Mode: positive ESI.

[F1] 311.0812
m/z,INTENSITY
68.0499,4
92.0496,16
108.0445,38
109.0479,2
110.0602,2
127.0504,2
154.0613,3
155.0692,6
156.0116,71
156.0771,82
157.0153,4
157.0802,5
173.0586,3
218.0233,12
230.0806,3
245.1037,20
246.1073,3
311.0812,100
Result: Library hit: Sulfadimethoxine; C12H14N4O4S; [M+H]+; c1cc(N)ccc1S(=O)(=O)Nc1cc(OC)nc(OC)n1. The isomer Sulfadoxine (COc1ncnc(NS(=O)(=O)c2ccc(N)cc2)c1OC) fits about as well. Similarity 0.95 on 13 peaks. Elutes at 1.3 min.
Assigned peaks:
  92.0496 C6H6N+
  108.0445 C6H6NO+
  110.0602 C6H8NO+
  127.0504 C5H7N2O2+
  154.0613 C6H8N3O2+
  156.0116 C6H6NO2S+
  156.0771 C6H10N3O2+
  218.0233 C6H8N3O4S+ (loss of C6H7N)
  245.1037 C12H13N4O2+ (loss of H2O2S)
  311.0812 C12H15N4O4S+ (precursor)

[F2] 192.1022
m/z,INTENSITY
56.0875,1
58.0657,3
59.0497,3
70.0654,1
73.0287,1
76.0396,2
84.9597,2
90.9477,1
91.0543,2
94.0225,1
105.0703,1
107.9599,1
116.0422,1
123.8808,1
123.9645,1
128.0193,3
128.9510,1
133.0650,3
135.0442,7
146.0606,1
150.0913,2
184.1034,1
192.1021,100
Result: The ion is C11H14NO2+. Confidence 0.98. Elutes at 0.6 min.
Assigned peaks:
  58.0657 C3H8N+
  59.0497 C3H7O+
  70.0654 C4H8N+
  73.0287 C3H5O2+
  76.0396 C2H6NO2+
  91.0543 C7H7+
  105.0703 C8H9+ (loss of C3H5NO2)
  133.0650 C9H9O+ (loss of C2H5NO)
  135.0442 C8H7O2+ (loss of C3H7N)
  146.0606 C9H8NO+ (loss of C2H6O)
  150.0913 C9H12NO+ (loss of C2H2O)
  192.1021 C11H14NO2+ (precursor)

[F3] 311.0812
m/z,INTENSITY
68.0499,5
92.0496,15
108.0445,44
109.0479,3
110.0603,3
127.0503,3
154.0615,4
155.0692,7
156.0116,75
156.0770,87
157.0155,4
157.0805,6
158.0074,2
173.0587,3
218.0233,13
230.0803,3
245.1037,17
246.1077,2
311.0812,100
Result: Level 2: Sulfadimethoxine | C12H14N4O4S | [M+H]+ | O=S(=O)(Nc1cc(OC)nc(OC)n1)c1ccc(N)cc1 The isomer Sulfadoxine (COc1ncnc(NS(=O)(=O)c2ccc(N)cc2)c1OC) fits about as well. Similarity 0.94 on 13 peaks. Elutes at 0.6 min.
Assigned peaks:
  92.0496 C6H6N+
  108.0445 C6H6NO+
  110.0603 C6H8NO+
  127.0503 C5H7N2O2+
  154.0615 C6H8N3O2+
  156.0116 C6H6NO2S+
  156.0770 C6H10N3O2+
  218.0233 C6H8N3O4S+ (loss of C6H7N)
  245.1037 C12H13N4O2+ (loss of H2O2S)
  311.0812 C12H15N4O4S+ (precursor)

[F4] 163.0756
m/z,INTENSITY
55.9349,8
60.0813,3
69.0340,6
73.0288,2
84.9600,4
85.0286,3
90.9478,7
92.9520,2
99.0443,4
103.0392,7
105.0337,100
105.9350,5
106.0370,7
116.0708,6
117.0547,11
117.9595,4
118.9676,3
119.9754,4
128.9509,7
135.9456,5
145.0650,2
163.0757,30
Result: The ion is C10H11O2+. Possibly formed in the source. Confidence 0.98. Elutes at 1.5 min.
Assigned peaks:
  69.0340 C4H5O+ (loss of C6H6O)
  105.0337 C7H5O+ (loss of C3H6O)
  163.0757 C10H11O2+ (precursor)

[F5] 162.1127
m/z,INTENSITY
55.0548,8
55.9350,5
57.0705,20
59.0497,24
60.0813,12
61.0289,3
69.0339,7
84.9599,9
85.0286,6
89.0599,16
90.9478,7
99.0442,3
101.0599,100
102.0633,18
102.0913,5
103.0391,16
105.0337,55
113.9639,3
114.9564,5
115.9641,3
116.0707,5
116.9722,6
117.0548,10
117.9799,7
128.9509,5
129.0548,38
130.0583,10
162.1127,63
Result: The ion is C7H16NO3+. Confidence 0.99. Elutes at 0.8 min.
Assigned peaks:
  55.0548 C4H7+
  57.0705 C4H9+
  59.0497 C3H7O+
  60.0813 C3H10N+
  69.0339 C4H5O+ (loss of C3H11NO2)
  85.0286 C4H5O2+ (loss of C3H11NO)
  89.0599 C4H9O2+ (loss of C3H7NO)
  101.0599 C5H9O2+ (loss of C2H7NO)
  102.0913 C5H12NO+ (loss of C2H4O2)
  103.0391 C4H7O3+ (loss of C3H9N)
  116.0707 C5H10NO2+ (loss of C2H6O)
  117.0548 C5H9O3+ (loss of C2H7N)
  162.1127 C7H16NO3+ (precursor)

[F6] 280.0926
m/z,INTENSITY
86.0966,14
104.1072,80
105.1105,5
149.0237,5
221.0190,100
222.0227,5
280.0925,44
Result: C8H20NO6P, seen as [M+Na]+; assigned to Glycero-3-phosphocholine, C[N+](C)(C)CCOP(=O)([O-])OCC(O)CO. Class: Glycerophospholipids. Confidence 0.97. Elutes at 0.4 min.
Candidates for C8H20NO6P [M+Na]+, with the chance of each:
  Glycero-3-phosphocholine, C[N+](C)(C)CCOP(=O)([O-])OCC(O)CO: 0.97
  something else: 0.03
Assigned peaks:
  86.0966 C5H12N+
  104.1072 C5H14NO+ choline
  221.0190 C5H11NaO6P+ (loss of C3H9N)
  280.0925 C8H20NNaO6P+ (precursor)

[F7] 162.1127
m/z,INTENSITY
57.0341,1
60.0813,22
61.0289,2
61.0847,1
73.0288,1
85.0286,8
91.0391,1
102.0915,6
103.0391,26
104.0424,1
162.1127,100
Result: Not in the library, but it fragments like 5-Aminovaleric acid betaine (C[N+](C)(C)CCCCC(=O)[O-]) offset by +1.9793 = +O -CH2. That gives C7H15NO3 ([M+H]+). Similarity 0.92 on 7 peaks. Elutes at 0.2 min.
Assigned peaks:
  57.0341 C3H5O+
  60.0813 C3H10N+
  61.0289 C2H5O2+
  85.0286 C4H5O2+ (loss of C3H11NO)
  103.0391 C4H7O3+ (loss of C3H9N)
  162.1127 C7H16NO3+ (precursor)

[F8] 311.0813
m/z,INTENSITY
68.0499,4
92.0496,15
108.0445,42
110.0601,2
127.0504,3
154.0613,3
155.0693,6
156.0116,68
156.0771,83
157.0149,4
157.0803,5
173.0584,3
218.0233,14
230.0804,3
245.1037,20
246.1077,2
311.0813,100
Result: [M+H]+, C12H14N4O4S, COc1cc(NS(=O)(=O)c2ccc(N)cc2)nc(OC)n1, Sulfadimethoxine [level 2] Ambiguous: Sulfadoxine (COc1ncnc(NS(=O)(=O)c2ccc(N)cc2)c1OC) fits too. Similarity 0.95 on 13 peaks. Elutes at 1.5 min.
Assigned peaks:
  92.0496 C6H6N+
  108.0445 C6H6NO+
  110.0601 C6H8NO+
  127.0504 C5H7N2O2+
  154.0613 C6H8N3O2+
  156.0116 C6H6NO2S+
  156.0771 C6H10N3O2+
  218.0233 C6H8N3O4S+ (loss of C6H7N)
  245.1037 C12H13N4O2+ (loss of H2O2S)
  311.0813 C12H15N4O4S+ (precursor)

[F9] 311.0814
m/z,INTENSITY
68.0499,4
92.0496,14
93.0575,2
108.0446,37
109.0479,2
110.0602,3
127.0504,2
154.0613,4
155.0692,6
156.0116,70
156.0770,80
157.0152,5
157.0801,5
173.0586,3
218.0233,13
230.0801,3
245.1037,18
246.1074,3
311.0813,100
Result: C12H14N4O4S, seen as [M+H]+. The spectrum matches Sulfadimethoxine, COc1cc(NS(=O)(=O)c2ccc(N)cc2)nc(OC)n1 (MSI level 2). The spectrum does not separate it from Sulfadoxine (COc1ncnc(NS(=O)(=O)c2ccc(N)cc2)c1OC). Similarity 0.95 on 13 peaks. Elutes at 1.1 min.
Assigned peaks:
  92.0496 C6H6N+
  108.0446 C6H6NO+
  110.0602 C6H8NO+
  127.0504 C5H7N2O2+
  154.0613 C6H8N3O2+
  156.0116 C6H6NO2S+
  156.0770 C6H10N3O2+
  218.0233 C6H8N3O4S+ (loss of C6H7N)
  245.1037 C12H13N4O2+ (loss of H2O2S)
  311.0813 C12H15N4O4S+ (precursor)

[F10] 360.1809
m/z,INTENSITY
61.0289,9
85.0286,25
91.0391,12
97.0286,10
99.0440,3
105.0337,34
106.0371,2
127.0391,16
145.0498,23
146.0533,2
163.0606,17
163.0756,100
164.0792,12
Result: The ion is C20H26NO5+. Confidence 0.99. Elutes at 1.0 min.
Assigned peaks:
  61.0289 C2H5O2+
  85.0286 C4H5O2+
  91.0391 C3H7O3+
  97.0286 C5H5O2+
  105.0337 C7H5O+
  127.0391 C6H7O3+
  145.0498 C6H9O4+
  163.0606 C6H11O5+
  163.0756 C10H11O2+

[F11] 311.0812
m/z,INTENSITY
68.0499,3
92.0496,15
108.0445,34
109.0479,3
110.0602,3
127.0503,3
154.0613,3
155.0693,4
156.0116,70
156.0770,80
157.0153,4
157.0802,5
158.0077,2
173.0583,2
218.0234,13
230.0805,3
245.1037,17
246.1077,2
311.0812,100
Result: Neutral formula C12H14N4O4S ([M+H]+); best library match Sulfadimethoxine, SMILES COc1cc(NS(=O)(=O)c2ccc(N)cc2)nc(OC)n1. The isomer Sulfadoxine (COc1ncnc(NS(=O)(=O)c2ccc(N)cc2)c1OC) fits about as well. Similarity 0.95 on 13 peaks. Elutes at 0.4 min.
Assigned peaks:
  92.0496 C6H6N+
  108.0445 C6H6NO+
  110.0602 C6H8NO+
  127.0503 C5H7N2O2+
  154.0613 C6H8N3O2+
  156.0116 C6H6NO2S+
  156.0770 C6H10N3O2+
  218.0234 C6H8N3O4S+ (loss of C6H7N)
  245.1037 C12H13N4O2+ (loss of H2O2S)
  311.0812 C12H15N4O4S+ (precursor)

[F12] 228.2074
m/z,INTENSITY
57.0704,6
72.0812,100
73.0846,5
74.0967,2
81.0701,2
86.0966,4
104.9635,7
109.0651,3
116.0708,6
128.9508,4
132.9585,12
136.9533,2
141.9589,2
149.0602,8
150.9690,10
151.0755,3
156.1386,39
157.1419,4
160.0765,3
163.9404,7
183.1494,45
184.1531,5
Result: The ion is C12H26N3O+. Confidence 0.92. Elutes at 0.7 min.
Assigned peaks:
  57.0704 C4H9+
  72.0812 C4H10N+
  86.0966 C5H12N+
  156.1386 C9H18NO+ (loss of C3H8N2)
  183.1494 C10H19N2O+ (loss of C2H7N)

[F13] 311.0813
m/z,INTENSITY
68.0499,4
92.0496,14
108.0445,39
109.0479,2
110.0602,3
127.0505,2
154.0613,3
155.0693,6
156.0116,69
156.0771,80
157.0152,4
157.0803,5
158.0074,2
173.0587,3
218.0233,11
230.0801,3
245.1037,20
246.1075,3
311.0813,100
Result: Putatively Sulfadimethoxine (C12H14N4O4S, [M+H]+): COc1cc(NS(=O)(=O)c2ccc(N)cc2)nc(OC)n1 The isomer Sulfadoxine (COc1ncnc(NS(=O)(=O)c2ccc(N)cc2)c1OC) fits about as well. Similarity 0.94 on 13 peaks. Elutes at 0.8 min.
Assigned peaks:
  92.0496 C6H6N+
  108.0445 C6H6NO+
  110.0602 C6H8NO+
  127.0505 C5H7N2O2+
  154.0613 C6H8N3O2+
  156.0116 C6H6NO2S+
  156.0771 C6H10N3O2+
  218.0233 C6H8N3O4S+ (loss of C6H7N)
  245.1037 C12H13N4O2+ (loss of H2O2S)
  311.0813 C12H15N4O4S+ (precursor)

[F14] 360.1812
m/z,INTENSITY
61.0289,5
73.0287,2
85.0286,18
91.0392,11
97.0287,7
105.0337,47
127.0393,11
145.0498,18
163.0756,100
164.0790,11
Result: The ion is C20H26NO5+. Class: Benzene and substituted derivatives. Confidence 0.99. Elutes at 1.2 min.
Assigned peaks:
  61.0289 C2H5O2+
  85.0286 C4H5O2+
  91.0392 C3H7O3+
  97.0287 C5H5O2+
  105.0337 C7H5O+
  127.0393 C6H7O3+
  145.0498 C6H9O4+
  163.0756 C10H11O2+

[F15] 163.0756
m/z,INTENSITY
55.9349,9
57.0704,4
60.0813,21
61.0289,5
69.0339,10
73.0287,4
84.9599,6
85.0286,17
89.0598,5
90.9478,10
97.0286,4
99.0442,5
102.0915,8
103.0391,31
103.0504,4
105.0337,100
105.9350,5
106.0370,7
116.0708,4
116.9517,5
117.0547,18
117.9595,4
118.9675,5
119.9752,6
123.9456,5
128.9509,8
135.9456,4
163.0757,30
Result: The ion is C10H11O2+. Possibly formed in the source. Confidence 0.98. Elutes at 0.7 min.
Assigned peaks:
  61.0289 C2H5O2+
  69.0339 C4H5O+ (loss of C6H6O)
  73.0287 C3H5O2+ (loss of C7H6)
  85.0286 C4H5O2+ (loss of C6H6)
  97.0286 C5H5O2+ (loss of C5H6)
  99.0442 C5H7O2+ (loss of C5H4)
  105.0337 C7H5O+ (loss of C3H6O)
  163.0757 C10H11O2+ (precursor)

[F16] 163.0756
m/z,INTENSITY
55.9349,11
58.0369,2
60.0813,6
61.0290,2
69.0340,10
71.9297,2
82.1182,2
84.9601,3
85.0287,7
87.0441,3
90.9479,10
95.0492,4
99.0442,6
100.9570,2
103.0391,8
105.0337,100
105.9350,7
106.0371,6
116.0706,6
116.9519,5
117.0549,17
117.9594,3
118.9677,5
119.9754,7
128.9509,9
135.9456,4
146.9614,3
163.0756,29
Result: The ion is C10H11O2+. Possibly formed in the source. Confidence 0.98. Elutes at 1.4 min.
Assigned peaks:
  69.0340 C4H5O+ (loss of C6H6O)
  85.0287 C4H5O2+ (loss of C6H6)
  95.0492 C6H7O+ (loss of C4H4O)
  99.0442 C5H7O2+ (loss of C5H4)
  105.0337 C7H5O+ (loss of C3H6O)
  163.0756 C10H11O2+ (precursor)

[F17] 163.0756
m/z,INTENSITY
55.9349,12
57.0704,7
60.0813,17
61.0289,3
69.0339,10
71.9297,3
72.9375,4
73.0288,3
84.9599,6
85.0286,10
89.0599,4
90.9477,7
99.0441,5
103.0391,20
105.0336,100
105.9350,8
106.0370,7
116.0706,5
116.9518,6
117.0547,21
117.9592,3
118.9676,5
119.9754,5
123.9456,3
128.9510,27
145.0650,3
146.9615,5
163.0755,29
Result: The ion is C10H11O2+. Possibly formed in the source. Confidence 0.98. Elutes at 0.9 min.
Assigned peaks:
  69.0339 C4H5O+ (loss of C6H6O)
  85.0286 C4H5O2+ (loss of C6H6)
  99.0441 C5H7O2+ (loss of C5H4)
  105.0336 C7H5O+ (loss of C3H6O)
  163.0755 C10H11O2+ (precursor)

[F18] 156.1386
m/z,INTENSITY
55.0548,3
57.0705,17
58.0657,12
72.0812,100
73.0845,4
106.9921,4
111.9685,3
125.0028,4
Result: The ion is C9H18NO+. Confidence 1.00. Elutes at 0.5 min.
Assigned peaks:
  57.0705 C4H9+ (loss of C5H9NO)
  58.0657 C3H8N+ (loss of C6H10O)
  72.0812 C4H10N+ (loss of C5H8O)

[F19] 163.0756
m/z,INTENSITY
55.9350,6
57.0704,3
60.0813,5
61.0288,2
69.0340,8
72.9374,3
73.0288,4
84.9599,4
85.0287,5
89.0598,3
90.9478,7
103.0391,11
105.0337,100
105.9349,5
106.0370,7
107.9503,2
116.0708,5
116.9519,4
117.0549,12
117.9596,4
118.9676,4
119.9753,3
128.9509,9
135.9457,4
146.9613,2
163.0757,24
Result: The ion is C10H11O2+. Possibly formed in the source. Confidence 0.98. Elutes at 1.2 min.
Assigned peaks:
  69.0340 C4H5O+ (loss of C6H6O)
  85.0287 C4H5O2+ (loss of C6H6)
  105.0337 C7H5O+ (loss of C3H6O)
  163.0757 C10H11O2+ (precursor)

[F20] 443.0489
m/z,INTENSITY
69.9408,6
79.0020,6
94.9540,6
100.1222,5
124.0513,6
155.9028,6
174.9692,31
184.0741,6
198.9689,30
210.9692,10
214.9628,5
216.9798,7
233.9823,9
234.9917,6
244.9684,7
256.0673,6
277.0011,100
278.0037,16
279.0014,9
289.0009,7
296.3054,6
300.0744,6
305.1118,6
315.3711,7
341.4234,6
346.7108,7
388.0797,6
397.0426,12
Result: Unknown. Elutes at 0.4 min.

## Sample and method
Species: Mus musculus
Acquired on: Q Exactive
Preparation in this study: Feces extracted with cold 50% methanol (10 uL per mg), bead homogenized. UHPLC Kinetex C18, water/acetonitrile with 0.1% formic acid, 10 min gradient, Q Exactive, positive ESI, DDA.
Method: C18 positive mode DDA Q Exactive
Data set: Maternal Infant Mouse Antibiotics
